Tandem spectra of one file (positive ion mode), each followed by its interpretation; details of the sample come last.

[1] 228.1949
55.0577/12
67.0569/18
81.0718/17
83.0872/7
95.0868/31 "C7H11+"
97.1028/7
109.1023/20 "C8H13+"
111.0844/6
119.0862/9 "C9H11+"
121.1030/5
133.1024/11 "C10H13+ (C3H13NO2 lost)"
147.1177/6 "C11H15+ (C2H11NO2 lost)"
151.1510/6
175.1484/44 "C13H19+ (2 H2O + NH3 lost)"
193.1587/37 "C13H21O+ (H2O + NH3 lost)"
210.1870/6 "C13H24NO+ (H2O lost)"
211.1677/27
228.1979/100 "C13H26NO2+ (precursor)"
Annotation: Composition C13H26NO2+; not identified further. Likely class: Fatty Acyls. Confidence 1.00. RT = 33 s

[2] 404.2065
69.0358/3
79.0548/2
88.1129/2
91.0539/2
93.0706/4 "C7H9+"
105.0696/25 "C8H9+"
111.0437/2
119.0496/2
121.0667/15
129.0524/3
147.0634/3
267.1230/7 "C14H19O5+"
281.0985/3
369.1738/6
369.2807/4
387.1791/100 "C22H27O6+ (NH3 lost)"
387.2877/3
404.2047/28 "C22H30NO6+ (precursor)"
Annotation: C22H30NO6+; most likely C22H26O6 as [M+NH4]+. No structure assigned. Confidence 0.98. RT = 34 s.
Possible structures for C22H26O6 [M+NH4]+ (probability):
- Cc1ccc(C2OC3COC(c4ccc(C)cc4)OC3C(C(O)CO)O2)cc1 47%
- Cc1cccc(C2OC3COC(c4cccc(C)c4)OC3C(C(O)CO)O2)c1 6%
- Cc1ccccc1C1OC2COC(c3ccccc3C)OC2C(C(O)CO)O1 5%
- Cc1ccc(C2OCC(C3OC(c4ccc(C)cc4)OC3C(O)CO)O2)cc1 4%
- other 38%

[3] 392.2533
57.0728/2
88.1144/1
149.0246/3 "C8H5O3+"
150.0289/1
167.0330/1
207.1111/6
224.1396/5 "C11H18N3O2+"
225.1185/1
271.9430/2
290.1815/2
291.1787/1
308.1960/36 "C16H26N3O3+ (C5H8O lost)"
309.1754/1
318.1847/1
374.2451/35 "C21H32N3O3+ (H2O lost)"
375.2457/1
392.2545/100 "C21H34N3O4+ (precursor)"
Annotation: C21H34N3O4+; most likely C21H33N3O4 as [M+H]+. No structure assigned. Likely class: Benzene and substituted derivatives. Confidence 0.97. RT = 47 s.
Possible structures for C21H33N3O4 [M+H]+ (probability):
- CC(C)(C)C(=O)Nc1cc(NC(=O)C(C)(C)C)c(O)c(NC(=O)C(C)(C)C)c1 (in silico) 4%
- CC(C)CC(=O)Nc1cc(NC(=O)CC(C)C)c(O)c(NC(=O)CC(C)C)c1 (in silico) 4%
- CCCCC(=O)Nc1cc(NC(=O)CCCC)c(O)c(NC(=O)CCCC)c1 (in silico) 3%
- other 89%

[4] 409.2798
57.0736/2
207.1122/4
224.1403/4 "C11H18N3O2+"
290.1897/1
308.1969/31 "C16H26N3O3+"
374.2447/23 "C21H32N3O3+ (H2O + NH3 lost)"
392.2547/100 "C21H34N3O4+ (NH3 lost)"
409.2795/16 "C21H37N4O4+ (precursor)"
Annotation: Tentative composition C21H37N4O4+. Confidence 0.89. RT = 50 s

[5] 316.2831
57.0711/4
69.0696/3
81.0718/5
95.0870/4 "C7H11+"
97.1020/5 "C7H13+"
109.1014/4 "C8H13+"
121.1021/3
125.1302/4
135.1186/4
165.1627/4
179.1421/3
189.1622/6
235.2440/8 "C17H31+ (CH7NO3 lost)"
245.2268/17 "C18H29+ (H9NO3 lost)"
263.2393/27 "C18H31O+ (2 H2O + NH3 lost)"
281.2482/100 "C18H33O2+ (H2O + NH3 lost)"
299.2592/54 "C18H35O3+ (NH3 lost)"
316.2820/13 "C18H38NO3+ (precursor)"
Annotation: Composition C18H38NO3+; not identified further. Likely class: Fatty Acyls. Confidence 1.00. RT = 62 s

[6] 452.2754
59.0656/1
89.0567/4
132.1410/3
222.1474/2
239.1436/5 "C17H19O+"
311.2575/43 "C19H35O3+"
311.2865/3
418.3369/1
434.2721/13
435.2259/6
435.3437/9
452.2816/100 "C21H43NO7P+ (precursor)"
Annotation: Lipid: LPE 16:1 (C21H42NO7P, [M+H]+). RT = 65 s

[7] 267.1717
80.9742/9 "H2O3P+"
98.9856/100 "H4O4P+"
155.0477/33 "C4H12O4P+"
211.1084/20
225.0972/2
249.2116/3
267.1746/52 "C12H28O4P+ (precursor)"
Annotation: C12H27O4P, seen as [M+H]+; assigned to Tributyl phosphate, CCCCOP(=O)(OCCCC)OCCCC. Likely class: Organic phosphoric acids and derivatives. Confidence 0.92. RT = 67 s.
Possible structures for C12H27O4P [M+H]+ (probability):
- Tributyl phosphate, CCCCOP(=O)(OCCCC)OCCCC 92%
- other 8%

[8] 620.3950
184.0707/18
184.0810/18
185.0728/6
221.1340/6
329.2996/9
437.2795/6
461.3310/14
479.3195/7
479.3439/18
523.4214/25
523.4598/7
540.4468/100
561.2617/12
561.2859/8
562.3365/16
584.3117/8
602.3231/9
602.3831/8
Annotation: Not annotated. RT = 83 s

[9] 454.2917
155.0098/1
216.0641/1
239.2354/1
257.2466/2
282.2786/6 "C18H36NO+"
313.2733/100 "C19H37O3+"
393.2414/5 "C19H38O6P+ (C2H7NO lost)"
436.2802/24
454.2923/95 "C21H45NO7P+ (precursor)"
Annotation: Level 3: LPE 16:0 | C21H44NO7P | [M+H]+. Branching and the place of the chain on the backbone are not determined. RT = 93 s

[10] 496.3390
60.0839/1
71.0748/1
86.0981/4
104.1080/18 "C5H14NO+"
125.0002/7 "C2H6O4P+"
166.0623/3
184.0734/69
258.1100/3 "C8H21NO6P+"
313.2740/7 "C19H37O3+"
419.2566/3 "C21H40O6P+ (C3H11NO lost)"
478.3295/45 "C24H49NO6P+ (H2O lost)"
494.7597/5
496.3389/100 "C24H51NO7P+ (precursor)"
Annotation: Fragments are those of a lysophosphatidylcholine. Mass fits LPC 16:0, C24H50NO7P, as [M+H]+. Branching and the place of the chain on the backbone are not determined. RT = 96 s

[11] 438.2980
133.0881/1
155.0138/1
239.1487/1
266.2842/30 "C18H36N+"
284.2957/15 "C18H38NO+"
319.1914/1
364.2600/4 "C18H39NO4P+ (C3H6O2 lost)"
395.2541/1
403.3129/1
420.2885/16 "C21H43NO5P+ (H2O lost)"
421.3540/2
438.2974/100 "C21H45NO6P+ (precursor)"
Annotation: [M+H]+ of C21H44NO6P. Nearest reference: LPE O-16:1; the fit is partial. The chain is known only by its carbons and double bonds. RT = 113 s

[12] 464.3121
142.0299/1
171.1348/1
173.0161/1
281.0606/1
292.2997/18 "C20H38N+"
303.2303/2
310.3096/11 "C20H40NO+"
321.2441/1
390.2784/2 "C20H41NO4P+ (C3H6O2 lost)"
446.3054/12 "C23H45NO5P+ (H2O lost)"
464.3135/100 "C23H47NO6P+ (precursor)"
Annotation: [M+H]+ of LPE O-18:2, C23H46NO6P. Confidence 0.95. RT = 127 s

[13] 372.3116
67.0573/8
81.0728/8
95.0861/11 "C7H11+"
109.1006/8 "C8H13+"
123.1148/6
147.1179/8 "C11H15+"
161.1335/12 "C12H17+"
165.1624/7
175.1479/9 "C13H19+"
245.2287/55 "C18H29+"
263.2375/100 "C18H31O+"
283.2643/37 "C18H35O2+ (C3H7NO2 lost)"
337.2764/69 "C21H37O3+ (H2O + NH3 lost)"
337.3107/13
355.1093/23
355.2845/56 "C21H39O4+ (NH3 lost)"
355.3186/8
372.3133/54 "C21H42NO4+ (precursor)"
Annotation: [M+NH4]+ of MG 18:2, C21H38O4. Confidence 0.95. RT = 134 s

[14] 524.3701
86.0982/2
104.1084/9 "C5H14NO+"
125.0005/3 "C2H6O4P+"
166.0638/1
184.0740/47
258.1109/1
341.3062/3 "C21H41O3+"
447.2860/1
506.3619/21 "C26H53NO6P+ (H2O lost)"
522.7036/2
524.3718/100 "C26H55NO7P+ (precursor)"
Annotation: Lipid: LPC 18:0 (C26H54NO7P, [M+H]+). RT = 138 s

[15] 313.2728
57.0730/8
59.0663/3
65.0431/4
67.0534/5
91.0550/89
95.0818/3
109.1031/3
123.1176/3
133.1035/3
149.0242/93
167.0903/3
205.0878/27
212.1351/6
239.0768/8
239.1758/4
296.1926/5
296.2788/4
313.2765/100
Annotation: Not annotated. RT = 152 s

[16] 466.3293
155.0099/1 "C3H8O5P+"
198.0538/1
294.3160/32 "C20H40N+"
312.3264/16 "C20H42NO+"
392.2896/4
423.2888/1
448.3177/15 "C23H47NO5P+ (H2O lost)"
466.3299/100 "C23H49NO6P+ (precursor)"
Annotation: C23H49NO6P+; most likely C23H48NO6P as [M+H]+. No structure assigned. Likely class: Glycerophospholipids. Confidence 0.98. RT = 171 s

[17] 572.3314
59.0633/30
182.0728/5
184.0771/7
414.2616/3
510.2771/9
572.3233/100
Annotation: Not annotated. RT = 179 s

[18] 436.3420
57.0719/1
71.0861/1
110.0700/1
113.1287/1
113.1354/2
121.0281/3 "C7H5O2+"
149.0236/48 "C8H5O3+"
167.0325/6
167.0499/1
184.0747/3
261.1397/1
261.1523/1
279.1565/7
305.2453/2
391.2834/60 "C24H39O4+ (C2H7N lost)"
401.3406/2
436.3445/100 "C26H46NO4+ (precursor)"
Annotation: C26H46NO4+; most likely C26H42O4 as [M+NH4]+. No structure assigned. Likely class: Benzene and substituted derivatives. Confidence 0.94. RT = 181 s

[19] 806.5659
184.0727/14
414.2712/1
415.2756/1
623.4626/1 "C33H68O8P+"
631.4976/1
634.3912/1
665.4639/1
705.4666/1
746.4491/1
747.4161/1
747.4526/1
754.4783/1
788.4316/1
788.4790/2
788.5234/1
788.5640/1 "C46H79NO7P+ (H2O lost)"
803.9769/1
806.5645/100 "C46H81NO8P+ (precursor)"
Annotation: Level 3: PC 38:6 | C46H80NO8P | [M+H]+. RT = 187 s

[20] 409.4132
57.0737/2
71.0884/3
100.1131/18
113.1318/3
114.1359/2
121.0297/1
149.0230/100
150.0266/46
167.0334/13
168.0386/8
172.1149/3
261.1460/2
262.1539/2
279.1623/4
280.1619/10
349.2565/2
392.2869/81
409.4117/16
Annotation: Not annotated. RT = 211 s

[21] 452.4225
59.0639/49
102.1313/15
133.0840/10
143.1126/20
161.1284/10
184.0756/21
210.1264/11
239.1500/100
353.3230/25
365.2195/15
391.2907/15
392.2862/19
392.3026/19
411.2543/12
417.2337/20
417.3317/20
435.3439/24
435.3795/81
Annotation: No confident match or formula. RT = 212 s

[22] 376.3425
57.0725/2
71.0877/3
81.0715/2
83.0871/2
85.1016/2
95.0872/3
97.1010/2
109.1012/2
123.1193/2
249.2596/2
256.9686/1
267.2680/16 "C18H35O+"
285.2849/6
299.2551/2
340.2337/1
341.3060/100 "C21H41O3+ (H2O + NH3 lost)"
359.3156/63 "C21H43O4+ (NH3 lost)"
376.3434/17 "C21H46NO4+ (precursor)"
Annotation: C21H46NO4+; most likely C21H42O4 as [M+NH4]+. No structure assigned. Confidence 1.00. RT = 219 s

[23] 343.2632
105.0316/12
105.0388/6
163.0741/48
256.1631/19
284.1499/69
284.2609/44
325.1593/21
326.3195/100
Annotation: No annotation. RT = 229 s

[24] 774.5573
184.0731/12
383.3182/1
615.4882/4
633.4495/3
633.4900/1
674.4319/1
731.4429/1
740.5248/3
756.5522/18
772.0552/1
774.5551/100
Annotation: No confident match or formula. RT = 251 s

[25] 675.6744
184.0732/2
303.3047/6 "C22H39+"
321.3155/12 "C22H41O+"
338.3422/100 "C22H44NO+"
675.6738/46 "C44H87N2O2+ (precursor)"
Annotation: Composition C44H87N2O2+; not identified further. Likely class: Fatty Acyls. Confidence 0.98. RT = 274 s

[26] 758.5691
124.9983/1
184.0723/16
293.2049/1
313.2718/1
365.2645/1
367.2419/1
376.2541/1
573.4832/15
583.4639/1
599.5027/2 "C39H67O4+"
617.5064/6 "C39H70O3P+"
639.4311/1
724.4997/1
724.5195/1
740.5122/5
741.5182/1
758.5660/100 "C42H81NO8P+ (precursor)"
Annotation: phosphatidylcholine; PC 34:2; C42H80NO8P; [M+H]+. Sum composition; the individual chains are not resolved. RT = 294 s

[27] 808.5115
184.0732/44
185.0764/2
339.2912/7 "C21H39O3+"
399.2563/4
540.2723/3
578.5229/1
621.5060/2
621.5393/1
623.5018/100
649.5170/2
667.5297/4
749.4558/2
772.5298/2
790.5723/93
805.9931/3
Annotation: [M+H]+ of PS 38:6, C44H74NO10P (rule-based lipid annotation). RT = 294 s

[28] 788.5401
184.0735/22
185.0770/2
337.2712/2
385.2729/2
386.2439/3
399.2546/5
401.2706/1
404.2534/2
599.5015/100 "C39H67O4+"
599.5543/2
603.5208/2
629.5007/2
647.4970/9
647.5262/2
730.4684/3
770.5187/17
770.6289/2
771.5119/12
Annotation: Fragments are those of a phosphatidylglycerol (or its isomer BMP). Mass fits PG 36:4, C42H75O10P, as [M+NH4]+. Sum composition; the individual chains are not resolved. RT = 300 s

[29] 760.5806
124.9993/1
184.0729/21
185.0743/1
335.2663/1
341.3082/1
575.5027/10 "C37H67O4+"
585.4860/2
601.5160/1
601.5366/1
619.4739/10 "C34H68O7P+"
702.4876/2
702.5475/2 "C39H77NO7P+ (C3H6O lost)"
726.4898/1
726.5211/2
742.5245/2
742.5583/1
760.5749/100
Annotation: Fragments are those of a phosphatidylcholine. Mass fits PC 34:1, C42H82NO8P, as [M+H]+. Only the total of carbons and double bonds is known. RT = 304 s

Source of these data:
Organism or sample type: Mus musculus
Study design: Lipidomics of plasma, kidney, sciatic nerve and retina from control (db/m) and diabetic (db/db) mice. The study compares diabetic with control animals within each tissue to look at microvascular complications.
Run details: material: kidney; genotype: db/m; enos background: +/+; health: control
Title: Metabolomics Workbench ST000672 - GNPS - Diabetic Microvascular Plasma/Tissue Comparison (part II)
